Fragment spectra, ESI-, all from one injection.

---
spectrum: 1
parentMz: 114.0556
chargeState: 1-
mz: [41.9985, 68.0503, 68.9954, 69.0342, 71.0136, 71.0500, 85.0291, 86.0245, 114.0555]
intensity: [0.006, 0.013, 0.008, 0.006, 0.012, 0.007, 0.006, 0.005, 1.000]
ann: ["CNO- (C4H8O lost)", "C4H6N- (CH2O2 lost)", null, "C4H5O- (CH3NO lost)", "C3H3O2- (C2H5N lost)", "C4H7O- (HNCO lost)", "C4H5O2- (CH3N lost)", "C3H4NO2- (C2H4 lost)", "precursor"]
Ion formula C5H8NO2-; adduct and structure open. Estimated probability 1.00. It comes off at 38 s. Energy setting: 30.

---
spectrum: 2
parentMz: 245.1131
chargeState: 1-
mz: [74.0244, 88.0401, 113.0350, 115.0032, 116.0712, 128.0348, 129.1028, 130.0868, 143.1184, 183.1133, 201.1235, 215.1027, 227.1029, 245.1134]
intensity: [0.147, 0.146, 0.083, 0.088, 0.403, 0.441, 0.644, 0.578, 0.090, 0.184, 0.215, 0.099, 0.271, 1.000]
ann: ["C2H4NO2- (C8H13NO3 lost)", "C3H6NO2- (C7H11NO3 lost)", "C4H5N2O2- (C6H12O3 lost)", "C4H3O4- (C6H14N2O lost)", "C5H10NO2- (C5H7NO3 lost)", "C5H6NO3- (C5H11NO2 lost)", "C6H13N2O- (C4H4O4 lost)", "C6H12NO2- (C4H5NO3 lost)", "C7H15N2O- (C3H2O4 lost)", "C9H15N2O2- (CH2O3 lost)", "C9H17N2O3- (CO2 lost)", "C9H15N2O4- (CH2O lost)", "C10H15N2O4- (H2O lost)", "precursor"]
Ion C10H17N2O5-, likely [M-H]- of C10H18N2O5; structure open. Estimated probability 0.99. It comes off at 38 s. Energy setting: 30.

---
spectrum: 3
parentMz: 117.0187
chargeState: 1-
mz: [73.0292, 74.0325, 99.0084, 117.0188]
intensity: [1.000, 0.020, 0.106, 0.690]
ann: ["C3H5O2- (CO2 lost)", null, "C4H3O3- (H2O lost)", "precursor"]
Ion C4H5O4-, likely [M-H]- of C4H6O4; structure open. Estimated probability 1.00. It comes off at 38 s. Energy setting: 30.
Possible structures for C4H6O4 [M-H]- (probability): 0.37 Succinic acid, O=C(O)CCC(=O)O; 0.63 other

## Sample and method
Species: Medicago sativa (alfalfa silage)
MS platform: Thermo Orbitrap Exploris 120
Preparation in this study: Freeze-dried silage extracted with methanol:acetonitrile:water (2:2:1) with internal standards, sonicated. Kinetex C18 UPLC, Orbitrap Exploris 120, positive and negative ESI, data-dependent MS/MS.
Method: negative mode
Material: alfalfa silage
Treatment: no inoculation (water spray control)
Sample: chromatography: Reversed phase; Phenomenex Kinetex HILIC (50 x 2.1 mm, 2.6 μm); factor: No inoculation
Dataset: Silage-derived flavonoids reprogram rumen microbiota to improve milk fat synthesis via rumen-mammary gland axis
